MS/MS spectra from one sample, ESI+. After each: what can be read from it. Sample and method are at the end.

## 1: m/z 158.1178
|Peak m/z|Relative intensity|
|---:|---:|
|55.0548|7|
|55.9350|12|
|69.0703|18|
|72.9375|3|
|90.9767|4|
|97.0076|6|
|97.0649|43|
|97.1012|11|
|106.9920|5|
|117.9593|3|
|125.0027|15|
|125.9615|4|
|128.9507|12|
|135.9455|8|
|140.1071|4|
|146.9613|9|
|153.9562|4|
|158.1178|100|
Ion formula C8H16NO2+; adduct and structure open. Estimated probability 0.96. tR 113 s.
Annotated peaks: 158.1178 C8H16NO2+ (precursor); 140.1071 C8H14NO+ (H2O lost); 97.1012 C7H13+ (CH3NO2 lost); 97.0649 C6H9O+ (C2H7NO lost); 69.0703 C5H9+ (C3H7NO2 lost); 55.0548 C4H7+ (C4H9NO2 lost)

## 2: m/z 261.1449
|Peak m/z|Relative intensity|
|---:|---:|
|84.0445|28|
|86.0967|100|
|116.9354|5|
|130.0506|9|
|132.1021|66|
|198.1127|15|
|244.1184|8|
Putatively gamma-Glutamylleucine (C11H20N2O5, [M+H]+): CC(C)CC(N=C(O)CCC(N)C(=O)O)C(=O)O Regioisomers cannot be ruled out by MS2. Belongs to Carboxylic acids and derivatives. tR 58 s.
Annotated peaks: 244.1184 C11H18NO5+ (NH3 lost); 198.1127 C10H16NO3+ (CH5NO2 lost); 132.1021 C6H14NO2+ (C5H7NO3 lost); 130.0506 C5H8NO3+ (C6H13NO2 lost); 86.0967 C5H12N+ (C6H9NO5 lost); 84.0445 C4H6NO+ (C7H15NO4 lost)

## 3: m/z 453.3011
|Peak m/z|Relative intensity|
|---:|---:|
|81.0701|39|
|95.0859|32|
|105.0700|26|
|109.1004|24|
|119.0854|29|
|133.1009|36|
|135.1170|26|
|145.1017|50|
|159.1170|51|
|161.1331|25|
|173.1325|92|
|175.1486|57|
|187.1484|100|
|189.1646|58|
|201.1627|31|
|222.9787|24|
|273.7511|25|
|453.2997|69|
Ion formula C29H41O4+; adduct and structure open. Estimated probability 1.00. tR 329 s.
Annotated peaks: 453.2997 C29H41O4+ (precursor); 189.1646 C14H21+; 187.1484 C14H19+; 175.1486 C13H19+; 173.1325 C13H17+; 161.1331 C12H17+; 159.1170 C12H15+; 145.1017 C11H13+; 135.1170 C10H15+; 133.1009 C10H13+; 119.0854 C9H11+; 109.1004 C8H13+; 105.0700 C8H9+; 95.0859 C7H11+; 81.0701 C6H9+

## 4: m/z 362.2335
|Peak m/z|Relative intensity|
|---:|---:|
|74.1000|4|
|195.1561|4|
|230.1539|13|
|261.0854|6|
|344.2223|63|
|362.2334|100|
Tentative composition C21H32NO4+. Estimated probability 0.59. tR 245 s.
Annotated peaks: 362.2334 C21H32NO4+ (precursor); 344.2223 C21H30NO3+ (H2O lost); 230.1539 C15H20NO+ (C6H12O3 lost)

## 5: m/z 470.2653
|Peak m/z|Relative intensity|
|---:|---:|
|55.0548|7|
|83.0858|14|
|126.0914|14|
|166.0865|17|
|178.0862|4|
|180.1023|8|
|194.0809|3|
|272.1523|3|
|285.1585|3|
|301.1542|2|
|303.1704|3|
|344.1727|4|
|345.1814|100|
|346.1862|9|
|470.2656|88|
Ion formula C26H36N3O5+; adduct and structure open. Possibly formed in the source. Estimated probability 0.91. tR 221 s.
Annotated peaks: 470.2656 C26H36N3O5+ (precursor); 345.1814 C19H25N2O4+ (C7H11NO lost); 180.1023 C10H14NO2+; 178.0862 C10H12NO2+; 166.0865 C9H12NO2+; 126.0914 C7H12NO+; 83.0858 C6H11+; 55.0548 C4H7+

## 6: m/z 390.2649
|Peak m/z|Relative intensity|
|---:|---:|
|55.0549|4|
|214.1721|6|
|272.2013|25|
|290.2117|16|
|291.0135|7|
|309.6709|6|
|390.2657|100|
Ion formula C23H36NO4+; adduct and structure open. Estimated probability 0.97. tR 245 s.
Annotated peaks: 390.2657 C23H36NO4+ (precursor); 290.2117 C18H28NO2+ (C5H8O2 lost); 272.2013 C18H26NO+ (C5H10O3 lost); 214.1721 C16H22+•; 55.0549 C4H7+

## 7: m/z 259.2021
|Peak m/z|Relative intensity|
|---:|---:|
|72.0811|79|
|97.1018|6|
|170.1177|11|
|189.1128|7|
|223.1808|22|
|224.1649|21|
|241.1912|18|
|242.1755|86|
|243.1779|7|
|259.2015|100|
Ion C13H27N2O3+, likely [M+H]+ of C13H26N2O3; structure open. Likely class: Fatty Acyls. Estimated probability 0.99. tR 133 s.
Candidates for C13H26N2O3 [M+H]+, with the chance of each: NCCCCNC(=O)CCCCCCCC(=O)O (in silico): 0.19; other: 0.81
Annotated peaks: 259.2015 C13H27N2O3+ (precursor); 242.1755 C13H24NO3+ (NH3 lost); 241.1912 C13H25N2O2+ (H2O lost); 224.1649 C13H22NO2+ (H2O + NH3 lost); 223.1808 C13H23N2O+ (2 H2O lost); 170.1177 C9H16NO2+ (C4H11NO lost); 97.1018 C7H13+ (C6H14N2O3 lost); 72.0811 C4H10N+ (C9H17NO3 lost)

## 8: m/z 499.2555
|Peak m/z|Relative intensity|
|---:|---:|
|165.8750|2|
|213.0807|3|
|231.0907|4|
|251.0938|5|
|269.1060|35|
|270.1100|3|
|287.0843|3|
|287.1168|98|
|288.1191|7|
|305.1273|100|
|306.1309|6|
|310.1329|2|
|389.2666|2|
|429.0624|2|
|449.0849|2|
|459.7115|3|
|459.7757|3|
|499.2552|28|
No annotation. tR 270 s.

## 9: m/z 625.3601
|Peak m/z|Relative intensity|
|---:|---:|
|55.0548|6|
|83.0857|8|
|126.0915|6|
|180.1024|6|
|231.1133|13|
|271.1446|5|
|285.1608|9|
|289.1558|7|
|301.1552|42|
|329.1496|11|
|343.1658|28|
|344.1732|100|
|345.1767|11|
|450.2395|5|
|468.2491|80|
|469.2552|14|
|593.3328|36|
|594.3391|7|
Ion C34H49N4O7+, likely [M+H]+ of C34H48N4O7; structure open. Likely class: Tetrapyrroles and derivatives. Estimated probability 0.98. tR 231 s.
Annotated peaks: 593.3328 C33H45N4O6+ (CH4O lost); 468.2491 C26H34N3O5+ (C8H15NO2 lost); 450.2395 C26H32N3O4+ (C8H17NO3 lost); 344.1732 C19H24N2O4+•; 343.1658 C19H23N2O4+; 329.1496 C18H21N2O4+; 301.1552 C17H21N2O3+; 289.1558 C16H21N2O3+; 285.1608 C17H21N2O2+; 271.1446 C16H19N2O2+; 231.1133 C13H15N2O2+; 180.1024 C10H14NO2+; 126.0915 C7H12NO+; 83.0857 C6H11+; 55.0548 C4H7+

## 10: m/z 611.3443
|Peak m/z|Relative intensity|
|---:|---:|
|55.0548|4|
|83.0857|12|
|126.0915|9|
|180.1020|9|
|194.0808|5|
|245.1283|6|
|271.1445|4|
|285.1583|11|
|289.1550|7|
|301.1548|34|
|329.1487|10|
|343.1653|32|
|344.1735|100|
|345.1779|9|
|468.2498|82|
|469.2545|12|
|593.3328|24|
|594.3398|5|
Ion C33H47N4O7+, likely [M+H]+ of C33H46N4O7; structure open. Likely class: Tetrapyrroles and derivatives. Estimated probability 0.97. tR 220 s.
Annotated peaks: 593.3328 C33H45N4O6+ (H2O lost); 468.2498 C26H34N3O5+ (C7H13NO2 lost); 344.1735 C19H24N2O4+•; 343.1653 C19H23N2O4+; 301.1548 C17H21N2O3+; 289.1550 C16H21N2O3+; 285.1583 C14H23NO5+•; 245.1283 C14H17N2O2+; 194.0808 C10H12NO3+; 180.1020 C10H14NO2+; 126.0915 C7H12NO+; 83.0857 C6H11+

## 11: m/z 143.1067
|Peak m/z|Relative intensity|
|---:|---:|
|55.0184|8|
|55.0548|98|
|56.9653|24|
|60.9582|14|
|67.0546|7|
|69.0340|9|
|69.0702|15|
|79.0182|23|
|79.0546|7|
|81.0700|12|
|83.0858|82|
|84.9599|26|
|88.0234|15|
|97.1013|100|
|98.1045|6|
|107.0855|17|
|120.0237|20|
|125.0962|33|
Ion C8H15O2+, likely [M+H]+ of C8H14O2; structure open. Estimated probability 0.87. tR 193 s.
Candidates for C8H14O2 [M+H]+, with the chance of each: CCCC1CCCC(=O)O1: 0.11; other: 0.89
Annotated peaks: 125.0962 C8H13O+ (H2O lost); 107.0855 C8H11+ (2 H2O lost); 97.1013 C7H13+ (CH2O2 lost); 83.0858 C6H11+ (C2H4O2 lost); 81.0700 C6H9+ (C2H6O2 lost); 79.0546 C6H7+ (C2H8O2 lost); 69.0702 C5H9+ (C3H6O2 lost); 69.0340 C4H5O+ (C4H10O lost); 67.0546 C5H7+ (C3H8O2 lost); 55.0548 C4H7+ (C4H8O2 lost); 55.0184 C3H3O+ (C5H12O lost)

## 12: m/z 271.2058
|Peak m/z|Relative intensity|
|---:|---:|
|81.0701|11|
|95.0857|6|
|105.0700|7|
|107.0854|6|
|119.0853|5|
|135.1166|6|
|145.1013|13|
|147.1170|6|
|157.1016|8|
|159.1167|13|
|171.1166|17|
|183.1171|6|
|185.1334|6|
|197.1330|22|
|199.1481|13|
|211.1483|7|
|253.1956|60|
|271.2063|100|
Ion formula C19H27O+; adduct and structure open. Likely class: Steroids and steroid derivatives. Estimated probability 1.00. tR 162 s.
Annotated peaks: 271.2063 C19H27O+ (precursor); 253.1956 C19H25+ (H2O lost); 211.1483 C16H19+ (C3H8O lost); 199.1481 C15H19+ (C4H8O lost); 197.1330 C15H17+ (C4H10O lost); 185.1334 C14H17+ (C5H10O lost); 183.1171 C14H15+ (C5H12O lost); 171.1166 C13H15+ (C6H12O lost); 159.1167 C12H15+ (C7H12O lost); 157.1016 C12H13+ (C7H14O lost); 147.1170 C11H15+ (C8H12O lost); 145.1013 C11H13+ (C8H14O lost); 135.1166 C10H15+ (C9H12O lost); 119.0853 C9H11+ (C10H16O lost); 107.0854 C8H11+ (C11H16O lost); 105.0700 C8H9+ (C11H18O lost); 95.0857 C7H11+ (C12H16O lost); 81.0701 C6H9+ (C13H18O lost)

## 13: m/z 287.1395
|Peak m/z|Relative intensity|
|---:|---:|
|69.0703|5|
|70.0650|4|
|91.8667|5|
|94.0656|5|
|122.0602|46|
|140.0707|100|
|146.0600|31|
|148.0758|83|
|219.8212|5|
Ion C16H19N2O3+, likely [M+H]+ of C16H18N2O3; structure open. Estimated probability 0.75. tR 164 s.
Annotated peaks: 148.0758 C9H10NO+ (C7H9NO2 lost); 146.0600 C9H8NO+ (C7H11NO2 lost); 140.0707 C7H10NO2+ (C9H9NO lost); 122.0602 C7H8NO+ (C9H11NO2 lost); 94.0656 C6H8N+ (C10H11NO3 lost); 69.0703 C5H9+

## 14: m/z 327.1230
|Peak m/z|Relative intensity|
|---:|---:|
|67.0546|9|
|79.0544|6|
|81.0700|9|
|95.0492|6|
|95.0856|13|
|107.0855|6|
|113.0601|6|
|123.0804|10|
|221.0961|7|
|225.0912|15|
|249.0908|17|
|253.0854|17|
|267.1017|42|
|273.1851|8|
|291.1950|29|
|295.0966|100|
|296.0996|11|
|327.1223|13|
Ion formula C19H19O5+; adduct and structure open. Estimated probability 1.00. tR 237 s.
Annotated peaks: 327.1223 C19H19O5+ (precursor); 295.0966 C18H15O4+ (CH4O lost); 267.1017 C17H15O3+ (C2H4O2 lost); 253.0854 C16H13O3+ (C3H6O2 lost); 249.0908 C17H13O2+ (C2H6O3 lost); 225.0912 C15H13O2+ (C4H6O3 lost); 221.0961 C16H13O+ (C3H6O4 lost); 123.0804 C8H11O+; 113.0601 C6H9O2+; 107.0855 C8H11+; 95.0856 C7H11+; 95.0492 C6H7O+; 81.0700 C6H9+; 79.0544 C6H7+; 67.0546 C5H7+

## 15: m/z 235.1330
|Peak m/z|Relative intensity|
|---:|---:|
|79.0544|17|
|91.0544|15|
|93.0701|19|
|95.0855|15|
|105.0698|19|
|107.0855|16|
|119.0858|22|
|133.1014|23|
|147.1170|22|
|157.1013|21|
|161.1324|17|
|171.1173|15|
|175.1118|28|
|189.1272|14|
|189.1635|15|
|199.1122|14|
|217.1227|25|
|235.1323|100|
Ion formula C14H19O3+; adduct and structure open. Estimated probability 1.00. tR 182 s.
Annotated peaks: 235.1323 C14H19O3+ (precursor); 217.1227 C14H17O2+ (H2O lost); 199.1122 C14H15O+ (2 H2O lost); 189.1272 C13H17O+ (CH2O2 lost); 175.1118 C12H15O+ (C2H4O2 lost); 171.1173 C13H15+ (CH2O2 + H2O lost); 161.1324 C12H17+ (C2H2O3 lost); 157.1013 C12H13+ (C2H6O3 lost); 147.1170 C11H15+ (C3H4O3 lost); 133.1014 C10H13+ (C4H6O3 lost); 119.0858 C9H11+ (C5H8O3 lost); 107.0855 C8H11+ (C6H8O3 lost); 105.0698 C8H9+ (C6H10O3 lost); 95.0855 C7H11+ (C7H8O3 lost); 93.0701 C7H9+ (C7H10O3 lost); 91.0544 C7H7+ (C7H12O3 lost); 79.0544 C6H7+ (C8H12O3 lost)

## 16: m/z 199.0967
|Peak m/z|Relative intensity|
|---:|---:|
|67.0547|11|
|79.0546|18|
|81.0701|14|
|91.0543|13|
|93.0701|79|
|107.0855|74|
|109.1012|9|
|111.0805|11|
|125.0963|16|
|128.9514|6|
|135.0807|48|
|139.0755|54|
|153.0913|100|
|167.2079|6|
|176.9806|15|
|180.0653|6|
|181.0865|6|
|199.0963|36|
Ion C10H15O4+, likely [M+H]+ of C10H14O4; structure open. Estimated probability 0.80. tR 147 s.
Annotated peaks: 199.0963 C10H15O4+ (precursor); 181.0865 C10H13O3+ (H2O lost); 153.0913 C9H13O2+ (CH2O2 lost); 139.0755 C8H11O2+ (C2H4O2 lost); 135.0807 C9H11O+ (CH2O2 + H2O lost); 125.0963 C8H13O+ (C2H2O3 lost); 111.0805 C7H11O+ (C3H4O3 lost); 109.1012 C8H13+ (C2H2O4 lost); 107.0855 C8H11+ (C2H4O4 lost); 93.0701 C7H9+ (C3H6O4 lost); 91.0543 C7H7+ (C3H8O4 lost); 81.0701 C6H9+ (C4H6O4 lost); 79.0546 C6H7+ (C4H8O4 lost); 67.0547 C5H7+ (C5H8O4 lost)

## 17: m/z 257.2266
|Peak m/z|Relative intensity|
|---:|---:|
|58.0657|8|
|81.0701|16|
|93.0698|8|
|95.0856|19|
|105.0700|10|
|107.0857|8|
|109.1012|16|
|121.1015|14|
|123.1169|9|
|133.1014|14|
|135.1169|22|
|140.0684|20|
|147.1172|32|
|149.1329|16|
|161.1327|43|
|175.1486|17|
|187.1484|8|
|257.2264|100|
Ion formula C19H29+; adduct and structure open. Likely class: Steroids and steroid derivatives. Estimated probability 1.00. tR 367 s.
Candidates, with the chance of each: Androstane-3,17-diol, CC12CCC3C(CCC4CC(O)CCC43C)C1CCC2O as [M+H-2H2O]+: 0.17; CC12CCCC1C1CC=C3CC(O)CCC3(C)C1CC2 as [M+H-H2O]+: 0.09; CC12CCCC=C1CCC1C2CCC2(C)C(O)CCC12 as [M+H-H2O]+: 0.09; other: 0.65
Annotated peaks: 257.2264 C19H29+ (precursor); 187.1484 C14H19+ (C5H10 lost); 175.1486 C13H19+ (C6H10 lost); 161.1327 C12H17+ (C7H12 lost); 149.1329 C11H17+ (C8H12 lost); 147.1172 C11H15+ (C8H14 lost); 135.1169 C10H15+ (C9H14 lost); 133.1014 C10H13+ (C9H16 lost); 123.1169 C9H15+ (C10H14 lost); 121.1015 C9H13+ (C10H16 lost); 109.1012 C8H13+ (C11H16 lost); 107.0857 C8H11+ (C11H18 lost); 105.0700 C8H9+ (C11H20 lost); 95.0856 C7H11+ (C12H18 lost); 93.0698 C7H9+ (C12H20 lost); 81.0701 C6H9+ (C13H20 lost)

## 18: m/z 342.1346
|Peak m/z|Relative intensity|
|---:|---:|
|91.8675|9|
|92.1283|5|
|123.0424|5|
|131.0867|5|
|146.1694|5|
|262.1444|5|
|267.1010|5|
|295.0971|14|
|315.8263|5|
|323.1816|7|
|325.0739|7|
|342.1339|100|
Not annotated. tR 203 s.

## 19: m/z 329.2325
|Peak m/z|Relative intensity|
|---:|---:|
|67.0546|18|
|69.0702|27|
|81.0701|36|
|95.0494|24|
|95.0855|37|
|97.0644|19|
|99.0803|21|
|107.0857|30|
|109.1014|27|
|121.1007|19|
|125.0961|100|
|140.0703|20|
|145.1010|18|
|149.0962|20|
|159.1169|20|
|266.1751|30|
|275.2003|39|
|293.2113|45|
Ion formula C18H33O5+; adduct and structure open. Estimated probability 1.00. tR 208 s.
Annotated peaks: 293.2113 C18H29O3+ (2 H2O lost); 275.2003 C18H27O2+ (3 H2O lost); 159.1169 C12H15+ (C6H18O5 lost); 149.0962 C10H13O+ (C8H20O4 lost); 145.1010 C11H13+ (C7H20O5 lost); 125.0961 C8H13O+; 121.1007 C9H13+; 109.1014 C8H13+; 107.0857 C8H11+; 99.0803 C6H11O+; 97.0644 C6H9O+; 95.0855 C7H11+; 95.0494 C6H7O+; 81.0701 C6H9+; 69.0702 C5H9+; 67.0546 C5H7+

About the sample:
Sample origin: Ceratotherium simum simum (southern white rhinoceros)
Mass spectrometer: Q Exactive
Study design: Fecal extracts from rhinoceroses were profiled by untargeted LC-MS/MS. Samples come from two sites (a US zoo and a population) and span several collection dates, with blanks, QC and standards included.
Sample: sex: female; health: healthy; latitude and longitude as deposited: 32.88 N, 117.23 W; extract: methanol-water (1:1); material: feces; method: C18 reverse phase, positive ESI, Q Exactive; setting: zoo
Project: SD Zoo - Rhino fecal samples 2019
Tags: Rhino, fecal
Accession: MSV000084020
